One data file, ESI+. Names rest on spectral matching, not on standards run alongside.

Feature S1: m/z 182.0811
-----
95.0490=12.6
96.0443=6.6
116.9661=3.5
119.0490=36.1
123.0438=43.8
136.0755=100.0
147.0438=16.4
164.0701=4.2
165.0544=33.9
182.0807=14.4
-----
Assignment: Neutral formula C9H11NO3 ([M+H]+); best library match Tyrosine, SMILES NC(Cc1ccc(O)cc1)C(=O)O. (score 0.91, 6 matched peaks). tR 1.3 min.
Peak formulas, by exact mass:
  182.0807 = C9H12NO3+ precursor
  165.0544 = C9H9O3+ loss of NH3
  147.0438 = C9H7O2+ loss of H2O + NH3
  136.0755 = C8H10NO+ loss of CH2O2
  123.0438 = C7H7O2+ loss of C2H5NO
  119.0490 = C8H7O+ loss of CH5NO2
  95.0490 = C6H7O+ loss of C3H5NO2

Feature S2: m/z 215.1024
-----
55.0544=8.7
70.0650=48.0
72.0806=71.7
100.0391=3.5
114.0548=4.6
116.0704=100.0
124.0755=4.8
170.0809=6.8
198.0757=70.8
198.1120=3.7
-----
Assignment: Ion C9H15N2O4+, likely [M+H]+ of C9H14N2O4; structure open. Class: Carboxylic acids and derivatives. tR 1.3 min.
Structure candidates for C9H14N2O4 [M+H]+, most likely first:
  NC(=O)CCC(=O)N1CCCC1C(=O)O (in silico): 0.18
  none of these: 0.82
Peak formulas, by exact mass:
  198.0757 = C9H12NO4+ loss of NH3
  170.0809 = C8H12NO3+ loss of CH3NO
  124.0755 = C7H10NO+ loss of C2H5NO3
  116.0704 = C5H10NO2+ loss of C4H5NO2
  114.0548 = C5H8NO2+ loss of C4H7NO2
  72.0806 = C4H10N+ loss of C5H5NO4
  70.0650 = C4H8N+ loss of C5H7NO4
  55.0544 = C4H7+ loss of C5H8N2O4

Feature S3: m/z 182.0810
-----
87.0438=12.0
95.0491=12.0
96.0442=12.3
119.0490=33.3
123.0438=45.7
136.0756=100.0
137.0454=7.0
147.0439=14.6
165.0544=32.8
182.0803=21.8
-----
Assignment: [M+H]+ of Tyrosine (C9H11NO3); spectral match. NC(Cc1ccc(O)cc1)C(=O)O. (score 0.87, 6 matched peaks). tR 1.2 min.
Peak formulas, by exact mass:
  182.0803 = C9H12NO3+ precursor
  165.0544 = C9H9O3+ loss of NH3
  147.0439 = C9H7O2+ loss of H2O + NH3
  136.0756 = C8H10NO+ loss of CH2O2
  123.0438 = C7H7O2+ loss of C2H5NO
  119.0490 = C8H7O+ loss of CH5NO2
  95.0491 = C6H7O+ loss of C3H5NO2

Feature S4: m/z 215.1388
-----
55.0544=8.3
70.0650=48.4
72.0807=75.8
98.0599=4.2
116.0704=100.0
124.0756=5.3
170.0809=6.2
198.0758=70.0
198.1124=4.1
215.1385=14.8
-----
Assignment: Ion C10H19N2O3+, likely [M+H]+ of C10H18N2O3; structure open. tR 1.3 min.
Structure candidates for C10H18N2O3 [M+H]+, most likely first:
  Valylproline, CC(C)C(N)C(=O)N1CCCC1C(=O)O: 0.26
  none of these: 0.74
Peak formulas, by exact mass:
  215.1385 = C10H19N2O3+ precursor
  198.1124 = C10H16NO3+ loss of NH3
  170.0809 = C8H12NO3+ loss of C2H7N
  124.0756 = C7H10NO+ loss of C3H9NO2
  116.0704 = C5H10NO2+ loss of C5H9NO
  98.0599 = C5H8NO+ loss of C5H11NO2
  72.0807 = C4H10N+ loss of C6H9NO3
  70.0650 = C4H8N+ loss of C6H11NO3
  55.0544 = C4H7+ loss of C6H12N2O3

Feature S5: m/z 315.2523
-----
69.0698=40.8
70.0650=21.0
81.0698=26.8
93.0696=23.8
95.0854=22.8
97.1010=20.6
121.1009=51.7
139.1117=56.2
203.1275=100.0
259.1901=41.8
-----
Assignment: Neutral formula C18H34O4 ([M+H]+); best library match Dibutyl sebacate, SMILES CCCCOC(=O)CCCCCCCCC(=O)OCCCC. tR 1.3 min.
Peak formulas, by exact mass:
  259.1901 = C14H27O4+ from *OC(=O)CCCCCCCCC(=O)OCCCC
  203.1275 = C10H19O4+ loss of C8H16
  139.1117 = C9H15O+ loss of C9H20O3
  121.1009 = C9H13+ loss of C9H22O4
  97.1010 = C7H13+
  95.0854 = C7H11+
  93.0696 = C7H9+
  81.0698 = C6H9+
  69.0698 = C5H9+

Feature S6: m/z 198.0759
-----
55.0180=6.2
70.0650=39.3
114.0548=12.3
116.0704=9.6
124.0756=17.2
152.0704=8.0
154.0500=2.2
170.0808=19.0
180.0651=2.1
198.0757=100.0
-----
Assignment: The ion is C9H12NO4+. tR 1.3 min.
Peak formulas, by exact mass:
  198.0757 = C9H12NO4+ precursor
  180.0651 = C9H10NO3+ loss of H2O
  170.0808 = C8H12NO3+ loss of CO
  154.0500 = C7H8NO3+ loss of C2H4O
  152.0704 = C8H10NO2+ loss of CH2O2
  124.0756 = C7H10NO+ loss of C2H2O3
  116.0704 = C5H10NO2+ loss of C4H2O2
  114.0548 = C5H8NO2+ loss of C4H4O2
  70.0650 = C4H8N+ loss of C5H4O4
  55.0180 = C3H3O+ loss of C6H9NO3

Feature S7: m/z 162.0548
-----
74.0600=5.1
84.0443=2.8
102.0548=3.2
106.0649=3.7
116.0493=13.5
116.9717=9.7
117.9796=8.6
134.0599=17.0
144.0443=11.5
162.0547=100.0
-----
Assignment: Ion C9H8NO2+, likely [M+H]+ of C9H7NO2; structure open. tR 1.3 min.
Structure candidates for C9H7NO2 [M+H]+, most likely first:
  2,8-Quinolinediol, O=c1ccc2cccc(O)c2[nH]1: 0.16
  Quinoline-4,8-diol, Oc1ccnc2c(O)cccc12: 0.05
  Jineol, Oc1cnc2c(O)cccc2c1: 0.04
  quinoline-2,6-diol, Oc1ccc2nc(O)ccc2c1: 0.04
  none of these: 0.71
Peak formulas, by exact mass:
  162.0547 = C9H8NO2+ precursor
  144.0443 = C9H6NO+ loss of H2O
  134.0599 = C8H8NO+ loss of CO
  116.0493 = C8H6N+ loss of CH2O2
  106.0649 = C7H8N+ loss of C2O2

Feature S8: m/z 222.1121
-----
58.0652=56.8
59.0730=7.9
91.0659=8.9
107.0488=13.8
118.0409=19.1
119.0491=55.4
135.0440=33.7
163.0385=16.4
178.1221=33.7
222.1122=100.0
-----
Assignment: The ion is C12H16NO3+. tR 1.3 min.
Peak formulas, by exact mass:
  222.1122 = C12H16NO3+ precursor
  178.1221 = C11H16NO+ loss of CO2
  163.0385 = C9H7O3+ loss of C3H9N
  135.0440 = C8H7O2+ loss of C4H9NO
  119.0491 = C8H7O+ loss of C4H9NO2
  118.0409 = C8H6O+•
  107.0488 = C7H7O+ loss of C5H9NO2
  58.0652 = C3H8N+ loss of C9H8O3

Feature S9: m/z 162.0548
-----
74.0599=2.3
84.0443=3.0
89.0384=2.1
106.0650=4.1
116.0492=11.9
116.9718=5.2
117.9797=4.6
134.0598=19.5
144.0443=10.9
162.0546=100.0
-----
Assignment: Ion C9H8NO2+, likely [M+H]+ of C9H7NO2; structure open. Class: Quinolines and derivatives. tR 1.3 min.
Structure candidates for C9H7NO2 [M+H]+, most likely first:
  Quinoline-4,8-diol, Oc1ccnc2c(O)cccc12: 0.06
  quinoline-2,6-diol, Oc1ccc2nc(O)ccc2c1: 0.05
  1,5-isoquinolinediol, O=c1[nH]ccc2c(O)cccc12: 0.04
  4,6-Dihydroxyquinoline, O=c1cc[nH]c2ccc(O)cc12: 0.04
  none of these: 0.81
Peak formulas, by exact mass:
  162.0546 = C9H8NO2+ precursor
  144.0443 = C9H6NO+ loss of H2O
  134.0598 = C8H8NO+ loss of CO
  116.0492 = C8H6N+ loss of CH2O2
  106.0650 = C7H8N+ loss of C2O2
  89.0384 = C7H5+ loss of C2H3NO2

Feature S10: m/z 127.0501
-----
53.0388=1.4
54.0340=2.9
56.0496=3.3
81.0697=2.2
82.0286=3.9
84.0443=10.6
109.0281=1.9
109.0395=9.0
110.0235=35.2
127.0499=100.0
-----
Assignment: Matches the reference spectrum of Thymine. Formula C5H6N2O2, ion [M+H]+, structure Cc1c[nH]c(=O)[nH]c1=O. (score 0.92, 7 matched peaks). tR 1.3 min.
Peak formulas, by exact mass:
  127.0499 = C5H7N2O2+ precursor
  110.0235 = C5H4NO2+ loss of NH3
  109.0395 = C5H5N2O+ loss of H2O
  84.0443 = C4H6NO+ loss of HNCO
  82.0286 = C4H4NO+ loss of CH3NO
  56.0496 = C3H6N+ loss of C2HNO2
  54.0340 = C3H4N+ loss of C2H3NO2

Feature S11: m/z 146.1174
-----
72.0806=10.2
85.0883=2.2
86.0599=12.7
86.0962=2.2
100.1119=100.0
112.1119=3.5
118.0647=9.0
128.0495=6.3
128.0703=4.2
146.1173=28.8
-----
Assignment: The ion is C7H16NO2+. tR 1.3 min.
Peak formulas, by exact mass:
  146.1173 = C7H16NO2+ precursor
  100.1119 = C6H14N+ loss of CH2O2
  86.0599 = C4H8NO+ loss of C3H8O
  72.0806 = C4H10N+ loss of C3H6O2

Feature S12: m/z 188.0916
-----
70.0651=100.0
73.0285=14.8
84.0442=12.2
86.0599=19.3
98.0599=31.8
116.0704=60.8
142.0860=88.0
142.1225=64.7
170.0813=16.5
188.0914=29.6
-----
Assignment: The ion is C8H14NO4+. Class: Carboxylic acids and derivatives. tR 1.3 min.
Peak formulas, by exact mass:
  188.0914 = C8H14NO4+ precursor
  170.0813 = C8H12NO3+ loss of H2O
  142.0860 = C7H12NO2+ loss of CH2O2
  116.0704 = C5H10NO2+ loss of C3H4O2
  98.0599 = C5H8NO+ loss of C3H6O3
  86.0599 = C4H8NO+ loss of C4H6O3
  84.0442 = C4H6NO+ loss of C4H8O3
  73.0285 = C3H5O2+ loss of C5H9NO2
  70.0651 = C4H8N+ loss of C4H6O4

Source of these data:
Sample origin: Mus musculus
Acquired on: Q Exactive
Extract: 70% methanol
Genotype: heterozygous Baat knockout
Material: feces
Project: BAAT knockout mouse metabolome
